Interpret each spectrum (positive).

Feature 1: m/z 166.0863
103.0562; 4% | 120.0807; 100% "C8H10N+ (CH2O2 lost)" | 121.0847; 13% | 149.0580; 4% | 166.0857; 93% "precursor"
Annotation?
[M+H]+, C9H11NO2, NC(Cc1ccccc1)C(=O)O, Phenylalanine [level 2]. (Organic acids and derivatives > Carboxylic acids and derivatives). Retention 52 s.

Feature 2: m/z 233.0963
84.0411; 3% | 86.9886; 2% | 98.0236; 2% "C4H4NO2+" | 99.0248; 2% | 112.0439; 2% | 113.0418; 3% "C6H9S+" | 114.0462; 2% | 115.0573; 2% "C6H11S+" | 116.0174; 4% "C4H6NOS+" | 130.0292; 2% | 130.0506; 4% "C5H8NO3+" | 130.0665; 10% "C9H8N+" | 130.0886; 5% | 130.9927; 3% | 131.0417; 3% | 131.0696; 2% | 148.0597; 2% | 154.0838; 4% | 160.0029; 1% | 163.0049; 2% | 172.0059; 2% | 187.0930; 2% | 207.0474; 2% | 215.0916; 3% | 216.0688; 20% "C9H14NO3S+ (NH3 lost)" | 217.0692; 2% | 218.0597; 2% | 233.0940; 100% "precursor"
Which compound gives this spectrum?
Composition C9H17N2O3S+; not identified further. (p = 0.93). Retention 193 s.

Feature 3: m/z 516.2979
123.0805; 5% | 126.0227; 35% "C2H8NO3S+" | 135.1154; 5% | 159.1143; 10% | 203.1507; 4% | 208.0703; 5% | 243.1674; 5% | 319.2404; 7% "C24H31+" | 337.2502; 12% | 338.2615; 6% | 355.2610; 13% "C24H35O2+" | 356.2639; 7% "C20H38NO2S+" | 450.2649; 7% | 462.2706; 26% "C26H40NO4S+ (3 H2O lost)" | 463.2648; 6% | 480.1868; 5% | 480.2801; 100% "C26H42NO5S+ (2 H2O lost)" | 481.2885; 14% | 498.2926; 12% "C26H44NO6S+ (H2O lost)"
Best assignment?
Level 3: C26H45NO7S | [M+H]+ | taurohyocholic acid or isomer | C1(C(C)CCC(=O)NCCS(=O)(=O)O)CCC2C3C(O)C(O)C4CC(O)CCC4(C)C3CCC12C. Belongs to Steroids and steroid derivatives. Retention 308 s.

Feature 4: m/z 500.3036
131.0036; 5% | 133.1057; 11% "C7H17S+" | 149.1309; 8% | 152.0589; 5% | 171.1116; 5% | 201.1608; 10% | 208.0639; 6% "C7H14NO4S+" | 209.1060; 4% | 210.1124; 8% "C11H16NO3+" | 213.9773; 4% | 215.1496; 9% | 215.1762; 5% | 229.1925; 5% | 231.1743; 8% "C16H23O+" | 237.0795; 5% "C9H17O5S+" | 275.1887; 4% | 321.2600; 6% | 333.2293; 6% "C17H33O6+" | 339.2658; 13% | 340.9887; 5% | 365.1685; 6% | 370.1853; 6% | 374.9564; 5% | 408.9665; 7% | 434.4099; 6% | 464.2832; 100% "C26H42NO4S+ (2 H2O lost)" | 465.1878; 5% | 465.2706; 7% "C26H41O5S+ (H2O + NH3 lost)"
Which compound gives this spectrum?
Composition C26H46NO6S+; not identified further. Class: Steroids and steroid derivatives. (p = 1.00). Retention 336 s.
Possible structures for C26H45NO6S [M+H]+ (probability): Taurodeoxycholic acid, CC(CCC(=O)NCCS(=O)(=O)O)C1CCC2C3CCC4CC(O)CCC4(C)C3CC(O)C12C: 29%; CC(CCC(=O)NCCS(=O)(=O)O)C1CCC2C1C(C)CC1C2C(O)CC2CC(O)CCC21C: 9%; Taurochenodeoxycholic acid, CC(CCC(=O)NCCS(=O)(=O)O)C1CCC2C3C(O)CC4CC(O)CCC4(C)C3CCC12C: 4%; something else: 58%

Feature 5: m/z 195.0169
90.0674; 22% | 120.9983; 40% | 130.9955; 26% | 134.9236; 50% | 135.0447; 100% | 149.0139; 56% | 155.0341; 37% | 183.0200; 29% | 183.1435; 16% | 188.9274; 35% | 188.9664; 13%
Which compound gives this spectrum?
No confident match or formula. Retention 353 s.

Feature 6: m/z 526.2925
93.0694; 8% "C7H9+" | 104.1035; 7% | 117.0680; 5% | 121.0991; 5% | 132.0863; 6% | 135.0816; 6% "C9H11O+" | 137.1260; 6% | 173.1324; 7% "C13H17+" | 184.0689; 10% | 185.0743; 6% | 202.9038; 4% | 216.0653; 8% | 221.9839; 5% | 233.1356; 5% | 268.1744; 4% | 278.9950; 4% | 332.8399; 4% | 332.9262; 5% | 338.2770; 12% | 354.2880; 9% | 361.2708; 8% | 385.2743; 100% "C25H37O3+" | 386.2798; 26% | 396.6707; 5% | 435.7680; 5% | 509.2261; 5% | 524.2733; 8% | 526.2940; 29% "precursor"
Annotation?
Composition C27H45NO7P+; not identified further. Class: Glycerophospholipids. (p = 0.99). Retention 473 s.

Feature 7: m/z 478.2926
129.1369; 5% | 137.0841; 7% | 148.0765; 6% "C9H10NO+" | 159.0792; 5% | 163.1459; 6% | 183.0193; 6% | 184.0559; 5% | 195.9730; 6% | 204.0943; 6% | 263.2308; 5% | 274.0927; 5% | 337.2708; 41% | 338.2747; 27% | 341.2603; 6% | 343.9563; 6% | 353.0800; 5% | 383.2535; 8% "C18H40O6P+ (C5H5NO lost)" | 385.2047; 7% | 417.2374; 14% | 431.0102; 6% | 437.2182; 8% | 445.2456; 6% | 449.1860; 5% | 460.2827; 18% "C23H43NO6P+ (H2O lost)" | 469.9200; 6% | 470.5079; 6% | 476.2055; 6% | 478.2957; 100% "precursor"
What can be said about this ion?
LPE 18:2, C23H44NO7P, [M+H]+; lysophosphatidylethanolamine by its class-specific fragments. Retention 479 s.

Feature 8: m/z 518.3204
86.0951; 5% | 104.1062; 6% "C5H14NO+" | 105.1055; 3% | 140.0667; 4% | 146.9825; 28% "C2H5NaO4P+" | 162.9451; 3% | 164.9927; 8% "C2H7NaO5P+" | 166.0633; 3% | 184.0737; 34% | 185.0766; 3% | 240.0991; 3% | 257.2531; 2% | 258.1252; 2% | 313.2751; 35% "C19H37O3+" | 314.2794; 9% | 315.2751; 4% | 322.9679; 3% | 394.1328; 3% | 449.2513; 3% | 459.2512; 28% "C21H41NaO7P+ (C3H9N lost)" | 460.2497; 6% | 483.6504; 2% | 502.3232; 5% | 515.3167; 15% | 515.8155; 14% | 516.3157; 3% | 516.8101; 4% | 518.3228; 100% "precursor"
What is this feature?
Composition C24H50NNaO7P+; not identified further. Class: Glycerophospholipids. (p = 0.99). Retention 488 s.

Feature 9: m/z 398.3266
85.0278; 26% "C4H5O2+" | 104.1075; 1% "C5H14NO+" | 111.1169; 2% "C8H15+" | 119.0766; 3% | 133.0799; 1% | 144.0990; 7% | 151.1463; 1% | 203.0056; 3% | 267.7928; 2% | 288.9476; 1% | 296.9542; 1% | 297.0262; 2% | 321.3339; 2% | 331.2174; 2% | 331.9462; 1% | 335.0941; 1% | 337.1149; 1% | 337.2118; 2% | 338.2642; 1% | 339.2523; 8% "C20H35O4+ (C3H9N lost)" | 340.2520; 2% | 349.6771; 1% | 351.1477; 2% | 381.1272; 2% | 396.2414; 1% | 396.2744; 2% | 396.7475; 1% | 398.3271; 100% "precursor"
Identity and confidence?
Composition C23H44NO4+; not identified further. Class: Fatty Acyls. (p = 0.95). Retention 489 s.

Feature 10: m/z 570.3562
86.0975; 8% "C5H12N+" | 104.1056; 48% | 125.0000; 13% "C2H6O4P+" | 149.0142; 5% | 184.0727; 97% "C5H15NO4P+" | 185.0792; 7% | 239.2279; 5% | 270.9066; 5% | 277.2049; 5% | 313.2778; 16% | 321.1266; 6% | 322.2630; 12% | 323.2164; 5% | 425.2834; 24% "C24H42O4P+" | 426.2855; 8% | 454.2987; 5% "C28H40NO4+" | 475.2107; 7% | 482.7344; 4% | 490.9117; 6% | 496.3389; 7% | 513.2753; 4% | 523.6809; 4% | 526.2880; 4% | 534.7964; 4% | 539.6946; 5% | 546.6993; 5% | 568.3387; 10% | 570.3558; 100% "precursor"
Annotation?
Likely formula C30H52NO7P ([M+H]+, ion C30H53NO7P+). Class: Glycerophospholipids. (p = 0.91). Retention 495 s.

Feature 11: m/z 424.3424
81.0685; 1% | 83.0854; 2% "C6H11+" | 85.0274; 22% "C4H5O2+" | 97.0992; 2% | 101.0607; 1% "C5H9O2+" | 109.0993; 2% | 112.1186; 1% | 121.1043; 3% | 123.0824; 2% | 123.1160; 3% "C9H15+" | 145.0491; 2% "C6H9O4+" | 161.1248; 2% | 179.1773; 1% | 182.1519; 1% | 184.9455; 1% | 206.8962; 1% | 233.0193; 1% | 254.1201; 1% | 286.1265; 2% | 324.2286; 1% | 328.1131; 2% | 331.2074; 2% | 341.3004; 1% | 345.1996; 2% | 349.8869; 1% | 390.2687; 1% | 398.7737; 1% | 424.3428; 100% "precursor"
Best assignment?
Composition C25H46NO4+; not identified further. Class: Fatty Acyls. (p = 0.95). Retention 504 s.

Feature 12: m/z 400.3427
85.0277; 17% "C4H5O2+" | 144.1033; 1% "C7H14NO2+" | 341.2692; 3% "C20H37O4+ (C3H9N lost)" | 342.2754; 1% | 400.3425; 100% "precursor"
Which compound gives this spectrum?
Level 3: CAR 16:0 | C23H45NO4 | [M+H]+. Retention 523 s.

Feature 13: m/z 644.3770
122.0609; 6% "C7H8NO+" | 124.0782; 3% | 140.0699; 5% "C7H10NO2+" | 152.0713; 16% "C8H10NO2+" | 170.0815; 5% "C8H12NO3+" | 184.0793; 3% | 188.0915; 26% "C8H14NO4+" | 206.1022; 5% "C8H16NO5+" | 220.0374; 6% "C7H11NO5P+" | 294.0750; 8% | 341.3055; 68% "C21H41O3+" | 342.3085; 12% | 542.3224; 8% | 560.3357; 31% "C28H51NO8P+ (CH8O4 lost)" | 561.3426; 8% "C25H54O11P+ (C4H5NO lost)" | 572.3381; 4% "C29H51NO8P+ (H8O4 lost)" | 608.3557; 16% "C29H55NO10P+ (2 H2O lost)" | 609.3657; 4% | 626.3648; 21% "C29H57NO11P+ (H2O lost)" | 627.3717; 4% | 644.3787; 100% "precursor"
What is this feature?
Likely formula C29H58NO12P ([M+H]+, ion C29H59NO12P+). Class: Glycerophospholipids. (p = 0.92). Retention 524 s.
Possible structures for C29H58NO12P [M+H]+ (probability): CCCCCCCCCCCCCCCCCC(=O)OCC(O)COP(=O)(O)OCCNCC1(O)OCC(O)C(O)C1O: 29%; CCCCCCCCCCCCCCCCCC(=O)OC(CO)COP(=O)(O)OCCNCC1(O)OCC(O)C(O)C1O: 17%; something else: 54%

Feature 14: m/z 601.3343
155.0103; 9% "C3H8O5P+" | 335.0696; 5% | 341.3056; 100% "C21H41O3+" | 342.3103; 18% | 421.2706; 6% "C21H42O6P+" | 565.3120; 8% "C27H50O10P+ (2 H2O lost)" | 583.3234; 21% "C27H52O11P+ (H2O lost)" | 584.3258; 6%
Identity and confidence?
Lipid LPI 18:0 (C27H53O12P, [M+H]+); chains and positions are not fixed. (p = 0.94). Retention 534 s.

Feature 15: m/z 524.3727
125.0004; 5% "C2H6O4P+" | 184.0740; 100% "C5H15NO4P+" | 185.0773; 6% | 341.3058; 13% "C21H41O3+" | 524.3720; 65% "precursor"
What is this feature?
Composition C26H55NO7P+; not identified further. Class: Glycerophospholipids. (p = 1.00). Retention 536 s.

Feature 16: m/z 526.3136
88.0383; 12% "C3H6NO2+" | 106.0480; 15% | 125.0007; 7% "C2H6O4P+" | 155.0112; 10% "C3H8O5P+" | 173.0215; 4% "C3H10O6P+" | 184.0737; 100% "C5H15NO4P+" | 185.0757; 7% | 341.2626; 6% | 341.3051; 77% "C21H41O3+" | 342.3091; 18% | 343.3128; 4% | 354.2997; 7% "C21H40NO3+" | 421.2708; 15% "C21H42O6P+" | 508.3023; 18% "C24H47NO8P+ (H2O lost)" | 524.3701; 49% | 526.3127; 28% "precursor"
What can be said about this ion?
Lipid LPS 18:0 (C24H48NO9P, [M+H]+); chains and positions are not fixed. (p = 0.91). Retention 540 s.

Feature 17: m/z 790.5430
184.0745; 100% "C5H15NO4P+" | 185.0745; 8% | 186.0820; 5% | 605.5387; 4% | 649.5191; 25% | 650.5262; 12% "C39H73NO4P+" | 786.6052; 17% | 787.5186; 4% | 787.6054; 17% | 788.6100; 7% | 790.5473; 15% "precursor"
What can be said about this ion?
Composition C45H77NO8P+; not identified further. Class: Glycerophospholipids. (p = 0.99). Retention 566 s.

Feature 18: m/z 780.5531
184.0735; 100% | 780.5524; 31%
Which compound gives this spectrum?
Composition C42H80NNaO8P+; not identified further. Class: Glycerophospholipids. This ion alone may not settle the call. (p = 0.97). Retention 588 s.

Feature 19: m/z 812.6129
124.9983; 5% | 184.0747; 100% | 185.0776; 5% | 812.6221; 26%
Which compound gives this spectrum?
Likely formula C46H86NO8P ([M+H]+, ion C46H87NO8P+). Class: Glycerophospholipids. (p = 0.94). Retention 590 s.

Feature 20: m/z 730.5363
184.0734; 100% "C5H15NO4P+" | 185.0770; 9% | 730.5420; 25% "precursor"
Annotation?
[M+H]+ of PC 32:2, C40H76NO8P (rule-based lipid annotation). Retention 591 s.

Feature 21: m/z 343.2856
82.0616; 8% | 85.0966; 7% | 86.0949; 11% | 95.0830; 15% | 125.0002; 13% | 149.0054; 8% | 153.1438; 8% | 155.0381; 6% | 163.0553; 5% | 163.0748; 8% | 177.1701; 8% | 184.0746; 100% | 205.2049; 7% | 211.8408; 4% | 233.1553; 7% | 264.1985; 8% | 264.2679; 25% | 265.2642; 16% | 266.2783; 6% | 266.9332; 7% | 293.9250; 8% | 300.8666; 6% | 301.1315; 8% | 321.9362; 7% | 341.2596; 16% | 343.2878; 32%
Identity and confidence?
Unknown. Retention 606 s.

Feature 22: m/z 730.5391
184.0737; 100% "C5H15NO4P+" | 185.0772; 7% | 379.2827; 18% "C23H39O4+" | 549.4126; 7% | 549.9143; 6% | 730.5381; 35% "precursor"
Which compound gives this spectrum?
Level 3: PC 32:2 | C40H76NO8P | [M+H]+. Retention 618 s.

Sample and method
Species: Mus musculus
Acquired on: Bruker impact HD (Q-TOF)
Preparation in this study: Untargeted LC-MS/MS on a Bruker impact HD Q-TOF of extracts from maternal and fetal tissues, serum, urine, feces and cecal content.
Material: fetal liver
Time: embryonic day 17.5
Project: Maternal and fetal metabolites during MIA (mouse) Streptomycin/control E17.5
